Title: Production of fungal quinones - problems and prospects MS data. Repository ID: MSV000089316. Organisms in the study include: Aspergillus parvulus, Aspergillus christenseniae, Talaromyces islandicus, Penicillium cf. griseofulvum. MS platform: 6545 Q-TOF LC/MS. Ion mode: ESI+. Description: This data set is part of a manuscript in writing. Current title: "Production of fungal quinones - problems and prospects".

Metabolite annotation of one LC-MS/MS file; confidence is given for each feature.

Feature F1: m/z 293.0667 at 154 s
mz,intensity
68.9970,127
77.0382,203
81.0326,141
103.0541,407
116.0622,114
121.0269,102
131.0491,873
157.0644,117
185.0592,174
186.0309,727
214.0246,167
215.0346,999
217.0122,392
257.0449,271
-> Ion C14H13O7+, likely [M+H]+ of C14H12O7; structure open. (p = 0.93).
Chance of each structure for C14H12O7 [M+H]+: CC(=O)CC(O)c1coc2cc(O)cc(C(=O)O)c2c1=O 23%; 3,4,5-triacetylphthalic acid, CC(=O)c1cc(C(=O)O)c(C(=O)O)c(C(C)=O)c1C(C)=O 3%; none of these 74%
Annotated peaks: 68.9970 C3HO2+; 77.0382 C6H5+; 81.0326 C5H5O+; 103.0541 C8H7+; 116.0622 C9H8+•; 131.0491 C9H7O+; 157.0644 C11H9O+; 185.0592 C12H9O2+; 186.0309 C11H6O3+•; 215.0346 C12H7O4+; 257.0449 C14H9O5+

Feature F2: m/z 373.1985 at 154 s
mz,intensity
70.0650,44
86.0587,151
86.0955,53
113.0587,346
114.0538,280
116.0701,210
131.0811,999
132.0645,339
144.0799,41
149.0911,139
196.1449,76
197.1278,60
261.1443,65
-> Ion C17H29N2O7+, likely [M+H]+ of C17H28N2O7; structure open. Likely class: Carboxylic acids and derivatives. (p = 0.93).
Chance of each structure for C17H28N2O7 [M+H]+: CC(=CC(=O)N(O)CCCC(N)C(=O)OCCC(C)=CC(=O)O)CCO (in silico) 15%; CC(=CC(=O)OCCC(C)=CC(=O)N(O)CCCC(N)C(=O)O)CCO (in silico) 3%; none of these 82%
Annotated peaks: 70.0650 C4H8N+; 86.0587 C4H8NO+; 86.0955 C5H12N+; 113.0587 C6H9O2+; 114.0538 C5H8NO2+; 116.0701 C5H10NO2+; 131.0811 C5H11N2O2+; 132.0645 C5H10NO3+; 144.0799 C10H10N+; 149.0911 C5H13N2O3+; 197.1278 C10H17N2O2+; 261.1443 C11H21N2O5+

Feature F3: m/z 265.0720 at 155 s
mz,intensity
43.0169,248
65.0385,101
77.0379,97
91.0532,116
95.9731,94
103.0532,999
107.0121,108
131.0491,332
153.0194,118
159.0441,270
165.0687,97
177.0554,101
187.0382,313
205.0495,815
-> Ion C13H13O6+, likely [M+H]+ of C13H12O6; structure open. (p = 0.96).
Annotated peaks: 43.0169 C2H3O+; 65.0385 C5H5+; 77.0379 C6H5+; 91.0532 C7H7+; 103.0532 C8H7+; 131.0491 C9H7O+; 159.0441 C10H7O2+; 187.0382 C11H7O3+; 205.0495 C11H9O4+

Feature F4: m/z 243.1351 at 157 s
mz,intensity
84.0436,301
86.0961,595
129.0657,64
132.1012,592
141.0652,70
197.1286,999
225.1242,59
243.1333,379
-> Ion C11H19N2O4+, likely [M+H]+ of C11H18N2O4; structure open. Likely class: Carboxylic acids and derivatives. (p = 0.83).
Chance of each structure for C11H18N2O4 [M+H]+: 3-(5-butan-2-yl-3,6-dioxopiperazin-2-yl)propanoic acid, CCC(C)C1NC(=O)C(CCC(=O)O)NC1=O 7%; PyroglutamylIsoleucine, CCC(C)C(NC(=O)C1CCC(=O)N1)C(=O)O 6%; Pyroglutamylleucine, CC(C)CC(NC(=O)C1CCC(=O)N1)C(=O)O 5%; none of these 82%
Annotated peaks: 84.0436 C4H6NO+; 86.0961 C5H12N+; 129.0657 C5H9N2O2+; 132.1012 C6H14NO2+; 141.0652 C6H9N2O2+; 197.1286 C10H17N2O2+; 225.1242 C11H17N2O3+; 243.1333 C11H19N2O4+ precursor

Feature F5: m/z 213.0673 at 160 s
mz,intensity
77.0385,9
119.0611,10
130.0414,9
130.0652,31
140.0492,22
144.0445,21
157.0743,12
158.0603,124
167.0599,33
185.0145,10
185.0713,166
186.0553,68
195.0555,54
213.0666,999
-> The ion is C12H9N2O2+. (p = 1.00).
Annotated peaks: 77.0385 C6H5+; 130.0652 C9H8N+; 140.0492 C10H6N+; 144.0445 C9H6NO+; 158.0603 C10H8NO+; 167.0599 C11H7N2+; 185.0713 C11H9N2O+; 186.0553 C11H8NO2+; 195.0555 C12H7N2O+; 213.0666 C12H9N2O2+ precursor

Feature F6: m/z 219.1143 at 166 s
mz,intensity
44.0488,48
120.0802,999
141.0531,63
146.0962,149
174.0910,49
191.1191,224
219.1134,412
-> The ion is C12H15N2O2+. Likely class: Carboxylic acids and derivatives. (p = 1.00).
Chance of each structure for C12H14N2O2 [M+H]+: Cyclo(L-Phe-Ala), CC1NC(=O)C(Cc2ccccc2)NC1=O 46%; none of these 54%
Annotated peaks: 44.0488 C2H6N+; 120.0802 C8H10N+; 146.0962 C10H12N+; 174.0910 C11H12NO+; 219.1134 C12H15N2O2+ precursor

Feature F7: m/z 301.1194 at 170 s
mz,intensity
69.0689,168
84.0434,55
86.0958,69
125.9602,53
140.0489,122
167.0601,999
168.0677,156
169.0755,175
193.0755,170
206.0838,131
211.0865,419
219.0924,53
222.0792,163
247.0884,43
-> Ion C16H17N2O4+, likely [M+H]+ of C16H16N2O4; structure open. Likely class: Harmala alkaloids. (p = 0.97).
Chance of each structure for C16H16N2O4 [M+H]+: 3,4,5-trihydroxy-1-(9H-pyrido[3,4-b]indol-1-yl)pentan-1-one, O=C(CC(O)C(O)CO)c1nccc2c1[nH]c1ccccc12 51%; none of these 49%
Annotated peaks: 69.0689 C5H9+; 84.0434 C4H6NO+; 140.0489 C10H6N+; 167.0601 C11H7N2+; 168.0677 C11H8N2+•; 169.0755 C11H9N2+; 193.0755 C13H9N2+; 206.0838 C14H10N2+•; 211.0865 C13H11N2O+; 219.0924 C15H11N2+; 222.0792 C14H10N2O+•

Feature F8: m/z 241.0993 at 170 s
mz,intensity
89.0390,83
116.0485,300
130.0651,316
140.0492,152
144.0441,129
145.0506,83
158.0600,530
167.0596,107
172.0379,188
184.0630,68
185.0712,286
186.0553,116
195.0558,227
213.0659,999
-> The ion is C14H13N2O2+. (p = 0.98).
Annotated peaks: 89.0390 C7H5+; 116.0485 C8H6N+; 130.0651 C9H8N+; 140.0492 C10H6N+; 144.0441 C9H6NO+; 158.0600 C10H8NO+; 167.0596 C11H7N2+; 172.0379 C10H6NO2+; 185.0712 C11H9N2O+; 186.0553 C11H8NO2+; 195.0558 C12H7N2O+; 213.0659 C12H9N2O2+

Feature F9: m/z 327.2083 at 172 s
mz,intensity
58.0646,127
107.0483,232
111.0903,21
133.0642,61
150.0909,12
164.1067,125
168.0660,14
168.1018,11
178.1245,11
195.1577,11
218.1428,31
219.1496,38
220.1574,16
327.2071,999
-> The ion is C20H27N2O2+. (p = 1.00).
Annotated peaks: 58.0646 C3H8N+; 107.0483 C7H7O+; 111.0903 C6H11N2+; 133.0642 C9H9O+; 150.0909 C9H12NO+; 164.1067 C10H14NO+; 168.1018 C9H14NO2+; 219.1496 C13H19N2O+; 327.2071 C20H27N2O2+ precursor

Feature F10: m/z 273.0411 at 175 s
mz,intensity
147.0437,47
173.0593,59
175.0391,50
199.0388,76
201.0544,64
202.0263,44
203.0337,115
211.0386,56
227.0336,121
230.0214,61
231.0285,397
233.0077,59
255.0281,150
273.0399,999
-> The ion is C14H9O6+. (p = 1.00).
Annotated peaks: 173.0593 C11H9O2+; 175.0391 C10H7O3+; 199.0388 C12H7O3+; 201.0544 C12H9O3+; 202.0263 C11H6O4+•; 203.0337 C11H7O4+; 211.0386 C13H7O3+; 227.0336 C13H7O4+; 231.0285 C12H7O5+; 273.0399 C14H9O6+ precursor

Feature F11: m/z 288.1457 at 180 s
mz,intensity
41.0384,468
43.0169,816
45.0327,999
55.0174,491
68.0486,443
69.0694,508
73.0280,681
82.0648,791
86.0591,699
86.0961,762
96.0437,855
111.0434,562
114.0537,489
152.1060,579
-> Ion C13H22NO6+, likely [M+H]+ of C13H21NO6; structure open. Likely class: Carboxylic acids and derivatives. (p = 0.91).
Annotated peaks: 41.0384 C3H5+; 43.0169 C2H3O+; 45.0327 C2H5O+; 55.0174 C3H3O+; 68.0486 C4H6N+; 69.0694 C5H9+; 73.0280 C3H5O2+; 82.0648 C5H8N+; 86.0591 C4H8NO+; 86.0961 C5H12N+; 96.0437 C5H6NO+; 111.0434 C6H7O2+; 114.0537 C5H8NO2+; 152.1060 C9H14NO+

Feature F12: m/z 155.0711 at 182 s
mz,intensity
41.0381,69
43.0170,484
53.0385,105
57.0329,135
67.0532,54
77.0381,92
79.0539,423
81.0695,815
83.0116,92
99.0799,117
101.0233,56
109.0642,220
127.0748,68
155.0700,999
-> The ion is C8H11O3+. (p = 1.00).
Annotated peaks: 41.0381 C3H5+; 43.0170 C2H3O+; 53.0385 C4H5+; 57.0329 C3H5O+; 67.0532 C5H7+; 77.0381 C6H5+; 79.0539 C6H7+; 81.0695 C6H9+; 83.0116 C4H3O2+; 99.0799 C6H11O+; 101.0233 C4H5O3+; 109.0642 C7H9O+; 127.0748 C7H11O2+; 155.0700 C8H11O3+ precursor

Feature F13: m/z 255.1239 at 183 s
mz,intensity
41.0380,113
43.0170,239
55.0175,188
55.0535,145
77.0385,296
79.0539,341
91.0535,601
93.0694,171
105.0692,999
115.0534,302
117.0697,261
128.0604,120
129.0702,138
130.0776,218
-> Ion C13H19O5+, likely [M+H]+ of C13H18O5; structure open. (p = 0.99).
Annotated peaks: 41.0380 C3H5+; 43.0170 C2H3O+; 55.0175 C3H3O+; 55.0535 C4H7+; 77.0385 C6H5+; 79.0539 C6H7+; 91.0535 C7H7+; 93.0694 C7H9+; 105.0692 C8H9+; 115.0534 C9H7+; 117.0697 C9H9+; 129.0702 C10H9+; 130.0776 C10H10+•

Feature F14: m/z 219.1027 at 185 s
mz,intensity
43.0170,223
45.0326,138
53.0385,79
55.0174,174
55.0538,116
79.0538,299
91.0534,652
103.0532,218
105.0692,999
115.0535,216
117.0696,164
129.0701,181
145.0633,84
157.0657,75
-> The ion is C13H15O3+. (p = 0.98).
Annotated peaks: 43.0170 C2H3O+; 45.0326 C2H5O+; 53.0385 C4H5+; 55.0174 C3H3O+; 55.0538 C4H7+; 79.0538 C6H7+; 91.0534 C7H7+; 103.0532 C8H7+; 105.0692 C8H9+; 115.0535 C9H7+; 117.0696 C9H9+; 129.0701 C10H9+; 145.0633 C10H9O+

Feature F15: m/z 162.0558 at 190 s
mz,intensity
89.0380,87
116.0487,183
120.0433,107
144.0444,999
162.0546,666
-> Ion C9H8NO2+, likely [M+H]+ of C9H7NO2; structure open. (p = 0.98).
Chance of each structure for C9H7NO2 [M+H]+: 2,4-Quinolinediol, Oc1cc(O)c2ccccc2n1 21%; 2,8-Quinolinediol, O=c1ccc2cccc(O)c2[nH]1 6%; quinoline-2,6-diol, Oc1ccc2nc(O)ccc2c1 4%; 7-hydroxy-1H-quinolin-2-one, O=c1ccc2ccc(O)cc2[nH]1 4%; none of these 65%
Annotated peaks: 89.0380 C7H5+; 116.0487 C8H6N+; 120.0433 C7H6NO+; 144.0444 C9H6NO+; 162.0546 C9H8NO2+ precursor

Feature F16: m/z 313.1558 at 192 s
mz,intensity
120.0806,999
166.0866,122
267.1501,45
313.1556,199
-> Phe-Phe, NC(Cc1ccccc1)C(=O)NC(Cc1ccccc1)C(=O)O or a close isomer (C18H20N2O3, [M+H]+). Likely class: Carboxylic acids and derivatives. (p = 0.94).
Chance of each structure for C18H20N2O3 [M+H]+: Phe-Phe, NC(Cc1ccccc1)C(=O)NC(Cc1ccccc1)C(=O)O 94%; none of these 6%
Annotated peaks: 120.0806 C8H10N+; 166.0866 C9H12NO2+; 267.1501 C17H19N2O+; 313.1556 C18H21N2O3+ precursor

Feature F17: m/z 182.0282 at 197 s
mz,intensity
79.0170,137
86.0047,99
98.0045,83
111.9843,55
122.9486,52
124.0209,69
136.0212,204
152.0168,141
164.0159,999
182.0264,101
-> Ion C8H8NO2S+, likely [M+H]+ of C8H7NO2S; structure open. (p = 0.85).
Chance of each structure for C8H7NO2S [M+H]+: OCc1ccc(-c2nccs2)o1 (in silico) 21%; none of these 79%
Annotated peaks: 79.0170 C5H3O+; 86.0047 C3H4NS+; 98.0045 C4H4NS+; 111.9843 C4H2NOS+; 124.0209 C6H6NS+; 136.0212 C7H6NS+; 152.0168 C7H6NOS+; 164.0159 C8H6NOS+; 182.0264 C8H8NO2S+ precursor

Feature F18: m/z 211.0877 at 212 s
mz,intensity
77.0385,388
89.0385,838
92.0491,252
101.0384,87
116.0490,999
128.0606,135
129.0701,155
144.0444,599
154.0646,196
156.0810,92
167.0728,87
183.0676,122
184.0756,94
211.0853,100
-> Ion C13H11N2O+, likely [M+H]+ of C13H10N2O; structure open. Likely class: Quinolines and derivatives. (p = 1.00).
Chance of each structure for C13H10N2O [M+H]+: Penicinoline E, O=c1cc(-c2ccc[nH]2)[nH]c2ccccc12 41%; O=c1c(-c2ccc[nH]2)c[nH]c2ccccc12 (in silico) 4%; none of these 55%
Annotated peaks: 77.0385 C6H5+; 89.0385 C7H5+; 92.0491 C6H6N+; 101.0384 C8H5+; 116.0490 C8H6N+; 128.0606 C10H8+•; 129.0701 C10H9+; 144.0444 C9H6NO+; 154.0646 C11H8N+; 156.0810 C11H10N+; 183.0676 C12H9NO+•; 184.0756 C12H10NO+; 211.0853 C13H11N2O+ precursor

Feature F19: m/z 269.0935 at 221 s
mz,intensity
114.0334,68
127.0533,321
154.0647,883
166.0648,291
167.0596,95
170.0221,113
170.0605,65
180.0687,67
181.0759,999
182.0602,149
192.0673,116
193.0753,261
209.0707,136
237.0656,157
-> Ion C15H13N2O3+, likely [M+H]+ of C15H12N2O3; structure open. Likely class: Isoquinolines and derivatives. (p = 0.98).
Chance of each structure for C15H12N2O3 [M+H]+: COC(=O)c1[nH]c(=O)c2ccccc2c1-c1ccc[nH]1 33%; methyl 4-oxo-2-(1H-pyrrol-2-yl)-1H-quinoline-3-carboxylate, COC(=O)c1c(-c2ccc[nH]2)[nH]c2ccccc2c1=O 7%; none of these 60%
Annotated peaks: 127.0533 C10H7+; 154.0647 C11H8N+; 166.0648 C12H8N+; 167.0596 C11H7N2+; 170.0605 C11H8NO+; 181.0759 C12H9N2+; 182.0602 C12H8NO+; 192.0673 C13H8N2+•; 193.0753 C13H9N2+; 209.0707 C13H9N2O+; 237.0656 C14H9N2O2+

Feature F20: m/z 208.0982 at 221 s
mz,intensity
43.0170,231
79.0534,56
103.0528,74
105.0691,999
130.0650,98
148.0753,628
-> Ion C11H14NO3+, likely [M+H]+ of C11H13NO3; structure open. (p = 0.89).
Chance of each structure for C11H13NO3 [M+H]+: methyl 2-oxo-2-(2-phenylethylamino)acetate, COC(=O)C(=O)NCCc1ccccc1 22%; 3-oxo-3-(2-phenylethylamino)propanoic acid, O=C(O)CC(=O)NCCc1ccccc1 (in silico) 14%; none of these 64%
Annotated peaks: 43.0170 C2H3O+; 79.0534 C6H7+; 105.0691 C8H9+; 130.0650 C9H8N+; 148.0753 C9H10NO+

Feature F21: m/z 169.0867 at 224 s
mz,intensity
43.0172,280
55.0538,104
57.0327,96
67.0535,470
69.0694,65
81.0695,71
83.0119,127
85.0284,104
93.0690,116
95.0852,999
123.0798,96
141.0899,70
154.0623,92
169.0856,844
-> Ion C9H13O3+, likely [M+H]+ of C9H12O3; structure open. Likely class: Pyrans. (p = 0.98).
Chance of each structure for C9H12O3 [M+H]+: CCc1oc(=O)c(C)c(O)c1C 18%; Germicidin D, Cc1c(O)cc(C(C)C)oc1=O 4%; none of these 78%
Annotated peaks: 43.0172 C2H3O+; 55.0538 C4H7+; 57.0327 C3H5O+; 67.0535 C5H7+; 69.0694 C5H9+; 81.0695 C6H9+; 83.0119 C4H3O2+; 85.0284 C4H5O2+; 93.0690 C7H9+; 95.0852 C7H11+; 123.0798 C8H11O+; 141.0899 C8H13O2+; 169.0856 C9H13O3+ precursor

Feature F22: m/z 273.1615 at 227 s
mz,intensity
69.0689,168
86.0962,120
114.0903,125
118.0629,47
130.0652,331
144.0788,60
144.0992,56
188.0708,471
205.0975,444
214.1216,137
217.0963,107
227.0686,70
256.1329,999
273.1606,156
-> Ion C16H21N2O2+, likely [M+H]+ of C16H20N2O2; structure open. Likely class: Indoles and derivatives. (p = 0.95).
Chance of each structure for C16H20N2O2 [M+H]+: CC(C)=CCc1cccc2[nH]cc(CC(N)C(=O)O)c12 20%; R-n-dmat, C=CC(C)(C)n1cc(CC(N)C(=O)O)c2ccccc21 12%; 2-amino-3-[1-(3-methylbut-2-enyl)indol-3-yl]propanoic acid, CC(C)=CCn1cc(CC(N)C(=O)O)c2ccccc21 4%; 7-(3-methylbut-2-enyl)-tryptophan, CC(C)=CCc1cccc2c(CC(N)C(=O)O)c[nH]c12 4%; CC(C)=CCc1ccc2c(CC(N)C(=O)O)c[nH]c2c1 4%; none of these 56%
Annotated peaks: 69.0689 C5H9+; 86.0962 C5H12N+; 114.0903 C6H12NO+; 130.0652 C9H8N+; 188.0708 C11H10NO2+; 205.0975 C11H13N2O2+; 214.1216 C14H16NO+; 217.0963 C12H13N2O2+; 256.1329 C16H18NO2+; 273.1606 C16H21N2O2+ precursor

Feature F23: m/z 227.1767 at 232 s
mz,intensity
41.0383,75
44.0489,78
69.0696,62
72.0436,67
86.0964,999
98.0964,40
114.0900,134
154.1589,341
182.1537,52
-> The ion is C12H23N2O2+. Likely class: Carboxylic acids and derivatives. (p = 1.00).
Annotated peaks: 41.0383 C3H5+; 44.0489 C2H6N+; 69.0696 C5H9+; 72.0436 C3H6NO+; 86.0964 C5H12N+; 98.0964 C6H12N+; 114.0900 C6H12NO+; 154.1589 C10H20N+; 182.1537 C11H20NO+

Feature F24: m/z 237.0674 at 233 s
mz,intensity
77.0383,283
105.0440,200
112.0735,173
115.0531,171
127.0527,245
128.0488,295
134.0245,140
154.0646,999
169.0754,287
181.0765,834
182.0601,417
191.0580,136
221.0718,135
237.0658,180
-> The ion is C14H9N2O2+. (p = 1.00).
Annotated peaks: 77.0383 C6H5+; 105.0440 C6H5N2+; 128.0488 C9H6N+; 154.0646 C11H8N+; 181.0765 C12H9N2+; 182.0601 C12H8NO+; 237.0658 C14H9N2O2+ precursor

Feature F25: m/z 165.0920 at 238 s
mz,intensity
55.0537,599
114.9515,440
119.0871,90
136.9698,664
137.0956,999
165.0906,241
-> The ion is C10H13O2+. (p = 0.99).
Chance of each structure for C10H12O2 [M+H]+: 6-methyl-4,5,6,7-tetrahydro-1-benzofuran-7-carbaldehyde, CC1CCc2ccoc2C1C=O 24%; 4-methyl-2-[(1E)-3-methylbuta-1,3-dienyl]-2H-furan-5-one, C=C(C)C=CC1C=C(C)C(=O)O1 12%; Cc1c(C)c2c(C)c(C)c1OO2 9%; 2,3,4,6,7,8-hexahydronaphthalene-1,5-dione, O=C1CCCC2=C1CCCC2=O 5%; none of these 50%
Annotated peaks: 55.0537 C4H7+; 137.0956 C9H13O+; 165.0906 C10H13O2+ precursor

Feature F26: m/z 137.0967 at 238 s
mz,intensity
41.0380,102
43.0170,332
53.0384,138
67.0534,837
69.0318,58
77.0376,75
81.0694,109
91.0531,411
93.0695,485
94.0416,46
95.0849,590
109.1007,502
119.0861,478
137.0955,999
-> The ion is C9H13O+. (p = 1.00) May be an in-source fragment of F25.
Annotated peaks: 41.0380 C3H5+; 43.0170 C2H3O+; 53.0384 C4H5+; 67.0534 C5H7+; 77.0376 C6H5+; 81.0694 C6H9+; 91.0531 C7H7+; 93.0695 C7H9+; 95.0849 C7H11+; 109.1007 C8H13+; 119.0861 C9H11+; 137.0955 C9H13O+ precursor

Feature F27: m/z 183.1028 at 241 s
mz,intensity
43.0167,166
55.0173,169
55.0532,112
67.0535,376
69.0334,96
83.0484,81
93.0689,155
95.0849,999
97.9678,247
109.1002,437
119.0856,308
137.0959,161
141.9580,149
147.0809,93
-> Ion C10H15O3+, likely [M+H]+ of C10H14O3; structure open. (p = 0.96).
Annotated peaks: 43.0167 C2H3O+; 55.0173 C3H3O+; 55.0532 C4H7+; 67.0535 C5H7+; 69.0334 C4H5O+; 83.0484 C5H7O+; 93.0689 C7H9+; 95.0849 C7H11+; 109.1002 C8H13+; 119.0856 C9H11+; 137.0959 C9H13O+; 147.0809 C10H11O+

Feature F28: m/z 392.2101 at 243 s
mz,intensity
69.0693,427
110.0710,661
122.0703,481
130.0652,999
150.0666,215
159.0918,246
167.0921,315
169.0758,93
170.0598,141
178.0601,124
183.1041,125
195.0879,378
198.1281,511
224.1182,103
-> Roquefortine D, C22H25N5O2, [M+H]+, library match (level 2). SMILES C=CC(C)(C)C12CC3C(=O)NC(Cc4cnc[nH]4)C(=O)N3C1Nc1ccccc12. Compound class: Organoheterocyclic compounds > Indoles and derivatives.
Annotated peaks: 69.0693 C5H9+ from *C(C)(C)C=C; 110.0710 C5H8N3+ histidine immonium; 122.0703 C6H8N3+; 130.0652 C9H8N+; 150.0666 C7H8N3O+; 159.0918 C10H11N2+; 167.0921 C7H11N4O+; 169.0758 C11H9N2+; 170.0598 C11H8NO+; 178.0601 C8H8N3O2+; 183.1041 C13H13N+•; 195.0879 C8H11N4O2+; 198.1281 C14H16N+; 224.1182 C14H14N3+

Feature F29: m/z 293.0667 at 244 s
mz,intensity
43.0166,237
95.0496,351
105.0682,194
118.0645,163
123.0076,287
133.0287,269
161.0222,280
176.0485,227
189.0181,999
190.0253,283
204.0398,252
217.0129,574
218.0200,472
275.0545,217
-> Ion C14H13O7+, likely [M+H]+ of C14H12O7; structure open. (p = 0.97).
Annotated peaks: 95.0496 C6H7O+; 133.0287 C8H5O2+; 161.0222 C9H5O3+; 190.0253 C10H6O4+•; 204.0398 C11H8O4+•; 218.0200 C11H6O5+•; 275.0545 C14H11O6+

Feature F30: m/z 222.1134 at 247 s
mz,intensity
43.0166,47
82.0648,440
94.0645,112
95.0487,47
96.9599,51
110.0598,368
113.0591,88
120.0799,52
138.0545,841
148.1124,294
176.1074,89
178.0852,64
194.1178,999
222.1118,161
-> Ion C12H16NO3+, likely [M+H]+ of C12H15NO3; structure open. (p = 0.79).
Annotated peaks: 82.0648 C5H8N+; 94.0645 C6H8N+; 95.0487 C6H7O+; 110.0598 C6H8NO+; 113.0591 C6H9O2+; 120.0799 C8H10N+; 138.0545 C7H8NO2+; 148.1124 C10H14N+; 176.1074 C11H14NO+; 178.0852 C10H12NO2+; 194.1178 C11H16NO2+; 222.1118 C12H16NO3+ precursor

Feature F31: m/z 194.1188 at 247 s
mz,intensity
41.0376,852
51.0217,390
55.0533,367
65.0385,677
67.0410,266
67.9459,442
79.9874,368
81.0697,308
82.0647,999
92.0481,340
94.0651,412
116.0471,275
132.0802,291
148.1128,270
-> Ion C11H16NO2+, likely [M+H]+ of C11H15NO2; structure open. (p = 0.92).
Annotated peaks: 41.0376 C3H5+; 51.0217 C4H3+; 55.0533 C4H7+; 65.0385 C5H5+; 81.0697 C6H9+; 82.0647 C5H8N+; 92.0481 C6H6N+; 94.0651 C6H8N+; 132.0802 C9H10N+

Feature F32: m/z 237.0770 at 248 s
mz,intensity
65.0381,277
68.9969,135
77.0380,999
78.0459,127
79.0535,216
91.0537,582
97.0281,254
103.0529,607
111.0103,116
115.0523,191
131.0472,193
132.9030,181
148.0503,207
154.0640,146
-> Ion C12H13O5+, likely [M+H]+ of C12H12O5; structure open. (p = 0.97).
Annotated peaks: 65.0381 C5H5+; 68.9969 C3HO2+; 77.0380 C6H5+; 78.0459 C6H6+•; 79.0535 C6H7+; 91.0537 C7H7+; 97.0281 C5H5O2+; 103.0529 C8H7+

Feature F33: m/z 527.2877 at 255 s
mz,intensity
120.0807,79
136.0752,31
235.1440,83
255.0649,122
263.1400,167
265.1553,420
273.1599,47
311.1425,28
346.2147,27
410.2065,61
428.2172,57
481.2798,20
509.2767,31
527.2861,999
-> Ion C28H39N4O6+, likely [M+H]+ of C28H38N4O6; structure open. (p = 0.97).
Chance of each structure for C28H38N4O6 [M+H]+: CC(C)C(N)C(=O)NC(Cc1ccc(O)cc1)C(=O)NC(Cc1ccccc1)C(=O)NC(C(=O)O)C(C)C (in silico) 18%; none of these 82%
Annotated peaks: 120.0807 C8H10N+; 136.0752 C8H10NO+; 235.1440 C13H19N2O2+; 263.1400 C14H19N2O3+; 265.1553 C14H21N2O3+; 273.1599 C16H21N2O2+; 346.2147 C24H28NO+; 410.2065 C23H28N3O4+; 428.2172 C23H30N3O5+; 481.2798 C27H37N4O4+; 509.2767 C28H37N4O5+; 527.2861 C28H39N4O6+ precursor
